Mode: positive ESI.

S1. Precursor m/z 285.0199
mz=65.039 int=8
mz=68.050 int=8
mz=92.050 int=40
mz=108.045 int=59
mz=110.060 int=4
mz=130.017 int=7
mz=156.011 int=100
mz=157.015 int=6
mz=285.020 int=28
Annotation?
Sulfachloropyridazine, C10H9ClN4O2S, [M+H]+, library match (level 2). SMILES c1cc(S(=O)(=O)Nc2ccc(Cl)nn2)ccc1N The isomer Sulfaclozine (Nc1ccc(S(=O)(=O)Nc2cncc(Cl)n2)cc1) fits about as well. Class: Benzenoids / Benzene and substituted derivatives. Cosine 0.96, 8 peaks. Observed at 152 s.
Peak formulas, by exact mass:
- 65.039 = C5H5+
- 68.050 = C4H6N+
- 92.050 = C6H6N+
- 108.045 = C6H6NO+
- 110.060 = C6H8NO+
- 130.017 = C4H5ClN3+
- 156.011 = C6H6NO2S+
- 285.020 = precursor

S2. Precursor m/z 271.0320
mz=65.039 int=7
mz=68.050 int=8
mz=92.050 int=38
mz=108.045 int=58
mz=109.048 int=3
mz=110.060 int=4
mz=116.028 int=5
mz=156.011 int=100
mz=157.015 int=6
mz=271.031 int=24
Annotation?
Neutral formula C9H10N4O2S2 ([M+H]+); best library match sulfamethizole, SMILES c1cc(N)ccc1S(=O)(=O)Nc1nnc(C)s1. Compound class: Benzenoids > Benzene and substituted derivatives. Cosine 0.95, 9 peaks. Observed at 153 s.
Peak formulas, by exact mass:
- 65.039 = C5H5+
- 92.050 = C6H6N+
- 108.045 = C6H6NO+
- 110.060 = C6H8NO+
- 116.028 = C3H6N3S+
- 156.011 = C6H6NO2S+
- 271.031 = precursor

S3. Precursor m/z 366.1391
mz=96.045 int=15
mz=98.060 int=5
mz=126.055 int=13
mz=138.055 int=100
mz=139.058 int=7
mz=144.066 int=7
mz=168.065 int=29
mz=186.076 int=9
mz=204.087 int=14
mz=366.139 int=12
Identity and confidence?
Gal.beta.1-4GlcNAc, CC(=O)NC1C(O)OC(CO)C(OC2OC(CO)C(O)C(O)C2O)C1O or a close isomer (C14H25NO11, [M+H-H2O]+). Likely class: Organooxygen compounds. Observed at 154 s.
Peak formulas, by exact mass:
- 96.045 = C5H6NO+
- 98.060 = C5H8NO+
- 126.055 = C6H8NO2+
- 138.055 = C7H8NO2+
- 144.066 = C6H10NO3+
- 168.065 = C8H10NO3+
- 186.076 = C8H12NO4+
- 204.087 = C8H14NO5+
- 366.139 = precursor
Possible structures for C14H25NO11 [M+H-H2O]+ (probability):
- Gal.beta.1-4GlcNAc, CC(=O)NC1C(O)OC(CO)C(OC2OC(CO)C(O)C(O)C2O)C1O 33%
- Glycan Lacto-N-biose, CC(=O)NC1C(O)OC(CO)C(O)C1OC1OC(CO)C(O)C(O)C1O 6%
- not listed 61%

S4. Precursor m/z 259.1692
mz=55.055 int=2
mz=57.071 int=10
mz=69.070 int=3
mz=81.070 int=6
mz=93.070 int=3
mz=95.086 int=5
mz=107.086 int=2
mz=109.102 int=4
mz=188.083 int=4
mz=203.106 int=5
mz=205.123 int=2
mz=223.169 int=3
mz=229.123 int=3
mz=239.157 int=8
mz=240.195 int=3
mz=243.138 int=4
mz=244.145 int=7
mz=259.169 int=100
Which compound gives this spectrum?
Composition C17H23O2+; not identified further. Observed at 156 s.
Peak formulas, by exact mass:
- 55.055 = C4H7+
- 57.071 = C4H9+
- 69.070 = C5H9+
- 81.070 = C6H9+
- 93.070 = C7H9+
- 95.086 = C7H11+
- 107.086 = C8H11+
- 109.102 = C8H13+
- 188.083 = C12H12O2+•
- 203.106 = C13H15O2+
- 205.123 = C13H17O2+
- 229.123 = C15H17O2+
- 243.138 = C16H19O2+
- 259.169 = precursor

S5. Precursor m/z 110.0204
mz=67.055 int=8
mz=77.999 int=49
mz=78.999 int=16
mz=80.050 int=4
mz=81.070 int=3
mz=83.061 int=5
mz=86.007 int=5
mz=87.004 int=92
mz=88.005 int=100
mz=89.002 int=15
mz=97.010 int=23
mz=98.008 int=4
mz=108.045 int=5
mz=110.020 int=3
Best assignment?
No annotation. Observed at 159 s.

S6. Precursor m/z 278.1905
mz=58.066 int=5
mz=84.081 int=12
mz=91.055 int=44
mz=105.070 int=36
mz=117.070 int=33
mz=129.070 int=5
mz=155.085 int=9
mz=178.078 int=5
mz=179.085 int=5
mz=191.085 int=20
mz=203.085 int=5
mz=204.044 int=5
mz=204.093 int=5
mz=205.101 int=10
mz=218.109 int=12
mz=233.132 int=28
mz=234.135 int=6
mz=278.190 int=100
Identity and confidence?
Composition C20H24N+; not identified further. Likely class: Dibenzocycloheptenes. Observed at 160 s.
Peak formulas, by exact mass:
- 58.066 = C3H8N+
- 84.081 = C5H10N+
- 91.055 = C7H7+
- 105.070 = C8H9+
- 117.070 = C9H9+
- 129.070 = C10H9+
- 155.085 = C12H11+
- 178.078 = C14H10+•
- 179.085 = C14H11+
- 191.085 = C15H11+
- 204.093 = C16H12+•
- 205.101 = C16H13+
- 218.109 = C17H14+•
- 233.132 = C18H17+
- 278.190 = precursor

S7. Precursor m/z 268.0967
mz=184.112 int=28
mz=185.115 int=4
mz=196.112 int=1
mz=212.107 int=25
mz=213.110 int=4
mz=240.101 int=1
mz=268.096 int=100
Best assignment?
Composition C16H14NO3+; not identified further. Likely class: Coumarins and derivatives. May be an in-source fragment. Observed at 163 s.
Peak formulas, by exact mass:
- 184.112 = C13H14N+
- 212.107 = C14H14NO+
- 240.101 = C15H14NO2+
- 268.096 = precursor

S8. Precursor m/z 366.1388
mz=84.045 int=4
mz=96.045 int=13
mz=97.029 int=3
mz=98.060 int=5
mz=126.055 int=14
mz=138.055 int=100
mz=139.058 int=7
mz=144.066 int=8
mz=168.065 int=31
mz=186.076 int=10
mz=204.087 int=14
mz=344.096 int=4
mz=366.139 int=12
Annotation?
Gal.beta.1-4GlcNAc, CC(=O)NC1C(O)OC(CO)C(OC2OC(CO)C(O)C(O)C2O)C1O or a close isomer (C14H25NO11, [M+H-H2O]+). Likely class: Organooxygen compounds. Observed at 164 s.
Peak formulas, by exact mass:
- 96.045 = C5H6NO+
- 98.060 = C5H8NO+
- 126.055 = C6H8NO2+
- 138.055 = C7H8NO2+
- 144.066 = C6H10NO3+
- 168.065 = C8H10NO3+
- 186.076 = C8H12NO4+
- 204.087 = C8H14NO5+
- 366.139 = precursor
Possible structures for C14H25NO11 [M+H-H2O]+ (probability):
- Gal.beta.1-4GlcNAc, CC(=O)NC1C(O)OC(CO)C(OC2OC(CO)C(O)C(O)C2O)C1O 32%
- Glycan Lacto-N-biose, CC(=O)NC1C(O)OC(CO)C(O)C1OC1OC(CO)C(O)C(O)C1O 6%
- not listed 62%

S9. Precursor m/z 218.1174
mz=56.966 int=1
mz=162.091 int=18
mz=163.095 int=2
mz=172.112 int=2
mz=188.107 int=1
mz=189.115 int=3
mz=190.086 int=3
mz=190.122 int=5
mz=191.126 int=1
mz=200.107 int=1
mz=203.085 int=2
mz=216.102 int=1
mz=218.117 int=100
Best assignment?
Ion C13H16NO2+, likely [M+H]+ of C13H15NO2; structure open. Observed at 166 s.
Peak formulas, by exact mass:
- 162.091 = C10H12NO+
- 172.112 = C12H14N+
- 188.107 = C12H14NO+
- 189.115 = C12H15NO+•
- 190.086 = C11H12NO2+
- 190.122 = C12H16NO+
- 200.107 = C13H14NO+
- 218.117 = precursor
Possible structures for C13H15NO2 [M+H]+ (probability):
- O=Cc1cc2c3c(c1O)CCCN3CCC2 49%
- O=CC1CCN2CCCc3c(O)ccc1c32 3%
- not listed 48%

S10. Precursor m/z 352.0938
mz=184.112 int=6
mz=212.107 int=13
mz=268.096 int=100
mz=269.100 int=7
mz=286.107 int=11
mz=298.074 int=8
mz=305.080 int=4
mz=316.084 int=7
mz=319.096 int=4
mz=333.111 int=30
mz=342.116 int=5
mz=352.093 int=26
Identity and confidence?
C18H19NO4, seen as [M+K]+; assigned to Coumarin 314, CCOC(=O)c1cc2cc3c4c(c2oc1=O)CCCN4CCC3. Observed at 169 s.
Peak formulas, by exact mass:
- 184.112 = C13H14N+
- 212.107 = C14H14NO+
- 268.096 = C16H14NO3+
- 286.107 = C16H16NO4+
- 352.093 = precursor
Possible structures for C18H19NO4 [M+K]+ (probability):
- Coumarin 314, CCOC(=O)c1cc2cc3c4c(c2oc1=O)CCCN4CCC3 95%
- not listed 5%

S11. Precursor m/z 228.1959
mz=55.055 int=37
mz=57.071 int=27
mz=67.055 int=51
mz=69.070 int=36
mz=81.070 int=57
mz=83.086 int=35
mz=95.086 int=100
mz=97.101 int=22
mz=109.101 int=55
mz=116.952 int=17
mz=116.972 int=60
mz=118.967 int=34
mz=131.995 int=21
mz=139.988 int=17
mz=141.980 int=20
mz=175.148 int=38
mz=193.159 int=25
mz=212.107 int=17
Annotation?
Composition C13H26NO2+; not identified further. Observed at 170 s.
Peak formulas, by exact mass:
- 55.055 = C4H7+
- 57.071 = C4H9+
- 67.055 = C5H7+
- 69.070 = C5H9+
- 81.070 = C6H9+
- 83.086 = C6H11+
- 95.086 = C7H11+
- 97.101 = C7H13+
- 109.101 = C8H13+
- 175.148 = C13H19+
- 193.159 = C13H21O+

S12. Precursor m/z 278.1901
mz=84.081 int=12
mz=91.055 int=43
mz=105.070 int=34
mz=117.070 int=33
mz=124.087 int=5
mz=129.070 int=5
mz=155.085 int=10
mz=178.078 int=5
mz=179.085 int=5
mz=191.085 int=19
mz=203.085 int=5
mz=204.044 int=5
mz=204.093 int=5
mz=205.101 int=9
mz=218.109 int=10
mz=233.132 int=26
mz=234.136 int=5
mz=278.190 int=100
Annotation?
Composition C20H24N+; not identified further. Likely class: Dibenzocycloheptenes. Observed at 171 s.
Peak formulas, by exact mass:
- 84.081 = C5H10N+
- 91.055 = C7H7+
- 105.070 = C8H9+
- 117.070 = C9H9+
- 129.070 = C10H9+
- 155.085 = C12H11+
- 178.078 = C14H10+•
- 179.085 = C14H11+
- 191.085 = C15H11+
- 204.093 = C16H12+•
- 205.101 = C16H13+
- 218.109 = C17H14+•
- 233.132 = C18H17+
- 278.190 = precursor

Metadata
Organism: Mus musculus
Mass spectrometer: Q Exactive
Method: C8 column, positive mode, Q Exactive
Run type: standard
Study: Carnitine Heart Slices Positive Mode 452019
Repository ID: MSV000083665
